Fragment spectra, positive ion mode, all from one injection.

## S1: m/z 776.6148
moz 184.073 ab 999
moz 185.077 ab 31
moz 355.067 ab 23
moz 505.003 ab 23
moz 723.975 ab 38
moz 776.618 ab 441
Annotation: phosphatidylcholine; PC 35:0; C43H86NO8P; [M+H]+. RT = 857 s

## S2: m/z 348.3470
moz 55.055 ab 33
moz 57.071 ab 240 ann C4H9+
moz 71.086 ab 176 ann C5H11+
moz 73.066 ab 71 ann C4H9O+
moz 83.086 ab 25
moz 85.102 ab 174 ann C6H13+
moz 89.060 ab 933
moz 97.102 ab 34
moz 99.118 ab 71 ann C7H15+
moz 101.097 ab 175 ann C6H13O+
moz 107.071 ab 739 ann C4H11O3+
moz 111.117 ab 26
moz 113.133 ab 27
moz 145.122 ab 392 ann C8H17O2+
moz 163.133 ab 999 ann C8H19O3+
moz 257.248 ab 106
moz 275.258 ab 172 ann C16H35O3+ (C4H11N lost)
moz 331.321 ab 989 ann C20H43O3+ (NH3 lost)
Annotation: C20H46NO3+; most likely C20H42O3 as [M+NH4]+. No structure assigned. Likely class: Organooxygen compounds. RT = 870 s.
Ranked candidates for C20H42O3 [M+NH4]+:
1-[2-(2-butoxyethoxy)ethoxy]dodecane, CCCCCCCCCCCCOCCOCCOCCCC: 0.39
other: 0.61

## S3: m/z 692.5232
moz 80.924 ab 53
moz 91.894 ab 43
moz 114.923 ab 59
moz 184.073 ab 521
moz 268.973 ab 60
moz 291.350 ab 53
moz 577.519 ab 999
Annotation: [M+H]+ of PC 29:0, C37H74NO8P (rule-based lipid annotation). RT = 923 s

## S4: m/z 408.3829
moz 168.138 ab 129 ann C10H18NO+
moz 195.123 ab 267
moz 258.214 ab 75
moz 264.268 ab 160 ann C18H34N+
moz 390.372 ab 618 ann C26H48NO+ (H2O lost)
moz 399.675 ab 80
moz 408.384 ab 999 ann C26H50NO2+ precursor
Annotation: Ion formula C26H50NO2+; adduct and structure open. RT = 956 s

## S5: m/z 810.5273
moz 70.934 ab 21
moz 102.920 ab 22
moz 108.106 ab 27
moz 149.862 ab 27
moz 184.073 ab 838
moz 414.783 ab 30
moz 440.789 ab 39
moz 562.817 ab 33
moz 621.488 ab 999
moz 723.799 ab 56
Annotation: phosphatidylglycerol (or its isomer BMP); PG 38:7; C44H73O10P; [M+NH4]+. RT = 946 s

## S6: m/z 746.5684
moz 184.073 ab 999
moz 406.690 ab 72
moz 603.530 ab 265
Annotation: C41H81NO8P+; most likely C41H80NO8P as [M+H]+. No structure assigned. Likely class: Glycerophospholipids. RT = 914 s

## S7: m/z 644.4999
moz 89.060 ab 214
moz 105.100 ab 57
moz 133.086 ab 210
moz 177.114 ab 66
moz 184.074 ab 388
moz 264.269 ab 999 ann C18H34N+
moz 274.699 ab 64
moz 459.281 ab 96
moz 488.496 ab 63
moz 528.514 ab 408
moz 546.525 ab 249 ann C36H68NO2+ (H3PO4 lost)
moz 626.489 ab 247 ann C36H69NO5P+ (H2O lost)
Annotation: C36H71NO6P+; most likely C36H70NO6P as [M+H]+. No structure assigned. Likely class: Sphingolipids. RT = 882 s

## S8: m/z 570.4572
moz 72.980 ab 47
moz 80.070 ab 48
moz 89.060 ab 390 ann C4H9O2+
moz 90.954 ab 44
moz 133.086 ab 506 ann C6H13O3+
moz 177.113 ab 266 ann C8H17O4+
moz 184.074 ab 200
moz 224.047 ab 46
moz 283.178 ab 58
moz 371.228 ab 999 ann C16H35O9+
moz 503.309 ab 61
Annotation: C29H64NO9+; most likely C29H60O9 as [M+NH4]+. No structure assigned. RT = 881 s.
Ranked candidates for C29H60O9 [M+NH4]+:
CCCCCCCCCCCC(C)OCCOCCOCCOCCOCCOCCOCCOCCO: 0.23
CCCCCCCCCCCCCOCCOCCOCCOCCOCCOCCOCCOCCO: 0.06
CCCCCCC(CCCCCC)OCCOCCOCCOCCOCCOCCOCCOCCO (in silico): 0.03
other: 0.68

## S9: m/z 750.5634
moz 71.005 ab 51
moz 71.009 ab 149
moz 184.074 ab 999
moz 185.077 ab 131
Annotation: Ion formula C40H81NO9P+; adduct and structure open. Likely class: Glycerophospholipids. RT = 937 s

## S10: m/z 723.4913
moz 120.967 ab 138
moz 141.909 ab 21
moz 184.073 ab 214
moz 353.158 ab 22
moz 547.772 ab 26
moz 555.100 ab 23
moz 601.447 ab 31
moz 603.535 ab 483 ann C37H72NaO4+
moz 625.518 ab 999 ann C39H70NaO4+ (H3PO4 lost)
moz 665.617 ab 29
moz 712.617 ab 26
moz 723.494 ab 394 ann C39H73NaO8P+ precursor
Annotation: C39H73NaO8P+; most likely C39H73O8P as [M+Na]+. No structure assigned. Likely class: Glycerophospholipids. RT = 943 s

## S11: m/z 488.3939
moz 140.963 ab 53
moz 264.268 ab 914 ann C18H34N+
moz 320.337 ab 67
moz 327.253 ab 999 ann C19H35O4+
moz 390.375 ab 241 ann C26H48NO+ (CH6O5 lost)
moz 428.307 ab 76
Annotation: Ion formula C27H54NO6+; adduct and structure open. RT = 940 s

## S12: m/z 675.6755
moz 184.073 ab 112
moz 303.304 ab 69 ann C22H39+
moz 321.315 ab 181 ann C22H41O+
moz 338.341 ab 999 ann C22H44NO+
Annotation: Ion formula C44H87N2O2+; adduct and structure open. Likely class: Fatty Acyls. RT = 922 s

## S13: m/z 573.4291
moz 149.074 ab 204 ann C5H13N2OS+
moz 303.110 ab 34
moz 366.335 ab 250
moz 443.306 ab 47
moz 443.366 ab 999 ann C25H51N2O2S+
moz 475.512 ab 39
moz 555.419 ab 322 ann C31H59N2O4S+ (H2O lost)
Annotation: C31H61N2O5S+; most likely C31H60N2O5S as [M+H]+. No structure assigned. Likely class: Fatty Acyls. RT = 955 s.
Ranked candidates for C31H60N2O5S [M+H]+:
CCCCCCCCCCCCCCCCCCCC(=O)SCCNC(=O)CCNC(=O)C(O)C(C)(C)CO (in silico): 0.21
other: 0.79

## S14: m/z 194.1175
moz 55.055 ab 10 ann C4H7+
moz 58.066 ab 49 ann C3H8N+
moz 73.029 ab 14 ann C3H5O2+
moz 97.059 ab 12
moz 101.060 ab 11 ann C5H9O2+ (C6H7N lost)
moz 132.970 ab 12
moz 135.044 ab 122 ann C8H7O2+ (C3H9N lost)
moz 194.118 ab 999 ann C11H16NO2+ precursor
Annotation: C11H16NO2+; most likely C11H15NO2 as [M+H]+. No structure assigned. RT = 866 s.
Ranked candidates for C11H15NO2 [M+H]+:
1,3-Benzodioxolylbutanamine, CCC(N)Cc1ccc2c(c1)OCO2: 0.17
CNC(C)Cc1cccc(C(=O)O)c1 (in silico): 0.03
other: 0.80

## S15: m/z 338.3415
moz 57.071 ab 23 ann C4H9+
moz 71.086 ab 22 ann C5H11+
moz 81.070 ab 23 ann C6H9+
moz 83.086 ab 72 ann C6H11+
moz 95.086 ab 59 ann C7H11+
moz 97.102 ab 73 ann C7H13+
moz 109.101 ab 30 ann C8H13+
moz 111.117 ab 78 ann C8H15+
moz 114.092 ab 29 ann C6H12NO+
moz 123.117 ab 24 ann C9H15+
moz 135.117 ab 24 ann C10H15+
moz 142.123 ab 26 ann C8H16NO+
moz 156.138 ab 20 ann C9H18NO+
moz 177.165 ab 23 ann C13H21+
moz 184.169 ab 20 ann C11H22NO+
moz 303.305 ab 139 ann C22H39+ (H2O + NH3 lost)
moz 321.315 ab 292 ann C22H41O+ (NH3 lost)
moz 338.342 ab 999 ann C22H44NO+ precursor
Annotation: Ion formula C22H44NO+; adduct and structure open. Likely class: Fatty Acyls. RT = 930 s

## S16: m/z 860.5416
moz 93.071 ab 23
moz 184.073 ab 577
moz 203.179 ab 40
moz 269.227 ab 26
moz 347.711 ab 23
moz 361.273 ab 22
moz 385.273 ab 252 ann C25H37O3+
moz 671.504 ab 999
moz 675.514 ab 75
moz 711.260 ab 22
Annotation: PG 42:10, C48H75O10P, [M+NH4]+; phosphatidylglycerol (or its isomer BMP) by its class-specific fragments. RT = 946 s

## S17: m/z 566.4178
moz 104.107 ab 698 ann C5H14NO+
moz 184.073 ab 828
moz 267.016 ab 17
moz 481.822 ab 19
moz 548.404 ab 110
moz 566.418 ab 999 ann C29H61NO7P+ precursor
Annotation: Fragments are those of a lysophosphatidylcholine. Mass fits LPC 21:0, C29H60NO7P, as [M+H]+. RT = 875 s

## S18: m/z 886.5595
moz 81.070 ab 31
moz 97.020 ab 22
moz 125.898 ab 24
moz 159.883 ab 25
moz 184.073 ab 999
moz 185.077 ab 29
moz 250.294 ab 39
moz 385.274 ab 665 ann C25H37O3+
moz 387.289 ab 800 ann C25H39O3+
moz 427.184 ab 29
moz 526.190 ab 35
moz 531.842 ab 29
moz 723.850 ab 45
moz 745.211 ab 31
moz 783.178 ab 30
Annotation: Ion formula C50H81NO10P+; adduct and structure open. Likely class: Glycerophospholipids. RT = 928 s

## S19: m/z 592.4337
moz 68.038 ab 18
moz 71.043 ab 250
moz 77.932 ab 16
moz 86.097 ab 18
moz 104.107 ab 795 ann C5H14NO+
moz 163.824 ab 18
moz 184.073 ab 717
moz 192.062 ab 19
moz 256.169 ab 21
moz 366.419 ab 22
moz 473.709 ab 23
moz 574.424 ab 171 ann C31H61NO6P+ (H2O lost)
moz 592.434 ab 999 ann C31H63NO7P+ precursor
Annotation: Lipid: LPC 23:1 (C31H62NO7P, [M+H]+). RT = 875 s

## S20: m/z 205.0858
moz 57.071 ab 69 ann C4H9+
moz 59.020 ab 51
moz 69.101 ab 46
moz 87.045 ab 999 ann C4H7O2+
moz 101.060 ab 57 ann C5H9O2+
moz 149.024 ab 798 ann C8H5O3+ (C4H8 lost)
moz 183.908 ab 58
Annotation: Ion formula C12H13O3+; adduct and structure open. RT = 931 s

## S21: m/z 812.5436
moz 184.073 ab 999
moz 185.077 ab 28
moz 337.274 ab 312 ann C21H37O3+
moz 361.273 ab 180 ann C23H37O3+
moz 530.134 ab 26
moz 616.254 ab 22
moz 668.442 ab 21
moz 764.258 ab 20
Annotation: C44H79NO10P+; most likely C44H78NO10P as [M+H]+. No structure assigned. Likely class: Glycerophospholipids. RT = 939 s

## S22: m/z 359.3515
moz 50.905 ab 38
moz 55.055 ab 76 ann C4H7+
moz 57.071 ab 337 ann C4H9+
moz 62.959 ab 36
moz 71.086 ab 324 ann C5H11+
moz 73.066 ab 72 ann C4H9O+
moz 83.086 ab 84 ann C6H11+
moz 85.102 ab 184 ann C6H13+
moz 89.060 ab 999
moz 101.097 ab 173 ann C6H13O+
moz 107.071 ab 912 ann C4H11O3+
moz 145.123 ab 94 ann C8H17O2+
moz 163.133 ab 490 ann C8H19O3+
moz 356.738 ab 50
moz 359.353 ab 74 ann C22H47O3+ precursor
Annotation: C22H47O3+; most likely C22H46O3 as [M+H]+. No structure assigned. Likely class: Organooxygen compounds. RT = 945 s.
Ranked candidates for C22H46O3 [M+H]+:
2-(2-octadecoxyethoxy)ethanol, CCCCCCCCCCCCCCCCCCOCCOCCO: 0.30
CCCCCCCCCCCCCCOCCOCCOCCCC (in silico): 0.06
other: 0.64

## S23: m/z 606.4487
moz 71.025 ab 60
moz 71.029 ab 53
moz 104.107 ab 776 ann C5H14NO+
moz 184.073 ab 759
moz 588.440 ab 138 ann C32H63NO6P+ (H2O lost)
moz 606.450 ab 999 ann C32H65NO7P+ precursor
Annotation: LPC 24:1, C32H64NO7P, [M+H]+; lysophosphatidylcholine by its class-specific fragments. RT = 909 s

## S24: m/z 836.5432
moz 184.073 ab 999
moz 185.077 ab 66
moz 337.273 ab 783 ann C21H37O3+
moz 385.274 ab 515 ann C25H37O3+
moz 651.535 ab 113
moz 723.753 ab 23
Annotation: [M+H]+ of PS 40:6, C46H78NO10P. RT = 926 s

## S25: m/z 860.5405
moz 81.070 ab 35
moz 86.097 ab 24
moz 130.941 ab 22
moz 184.073 ab 903
moz 185.078 ab 25
moz 269.227 ab 39
moz 311.778 ab 26
moz 338.911 ab 22
moz 341.303 ab 30
moz 348.113 ab 23
moz 353.904 ab 27
moz 357.879 ab 24
moz 361.273 ab 832 ann C23H37O3+
moz 385.273 ab 999 ann C25H37O3+
moz 405.423 ab 27
moz 532.669 ab 26
moz 723.720 ab 40
moz 785.888 ab 27
Annotation: Ion formula C48H79NO10P+; adduct and structure open. Likely class: Glycerophospholipids. RT = 918 s

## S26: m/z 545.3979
moz 149.075 ab 103 ann C5H13N2OS+
moz 338.306 ab 229 ann C21H40NO2+
moz 415.336 ab 999 ann C23H47N2O2S+
moz 527.387 ab 405 ann C29H55N2O4S+ (H2O lost)
Annotation: C29H57N2O5S+; most likely C29H56N2O5S as [M+H]+. No structure assigned. Likely class: Fatty Acyls. RT = 884 s.
Ranked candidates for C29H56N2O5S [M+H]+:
CCCCCCCCCCCCCCCCCC(=O)SCCNC(=O)CCNC(=O)C(O)C(C)(C)CO (in silico): 0.17
other: 0.83

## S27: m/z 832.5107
moz 95.086 ab 20
moz 184.073 ab 391
moz 299.061 ab 21
moz 355.072 ab 65 ann C19H16O5P+
moz 361.272 ab 21
moz 385.273 ab 22
moz 647.503 ab 999
moz 723.895 ab 22
Annotation: Fragments are those of a phosphatidylserine. Mass fits PS 40:8, C46H74NO10P, as [M+H]+. RT = 955 s

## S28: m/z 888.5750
moz 86.097 ab 25
moz 141.986 ab 21
moz 176.227 ab 21
moz 184.073 ab 421
moz 221.014 ab 23
moz 306.830 ab 24
moz 385.224 ab 28
moz 385.274 ab 877 ann C25H37O3+
moz 389.305 ab 999 ann C25H41O3+
moz 476.300 ab 25
moz 723.856 ab 31
moz 736.752 ab 24
Annotation: Ion formula C50H83NO10P+; adduct and structure open. Likely class: Glycerophospholipids. RT = 957 s

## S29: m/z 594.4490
moz 104.107 ab 772 ann C5H14NO+
moz 184.073 ab 610
moz 355.071 ab 29
moz 576.440 ab 125 ann C31H63NO6P+ (H2O lost)
moz 594.449 ab 999 ann C31H65NO7P+ precursor
Annotation: Fragments are those of a lysophosphatidylcholine. Mass fits LPC 23:0, C31H64NO7P, as [M+H]+. RT = 947 s

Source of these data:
Organism or sample type: Mus musculus
Mass spectrometer: Q Exactive
Sample: material: whole brain; genotype: wild type; extract: chloroform lipid extract, 3x diluted
Dataset: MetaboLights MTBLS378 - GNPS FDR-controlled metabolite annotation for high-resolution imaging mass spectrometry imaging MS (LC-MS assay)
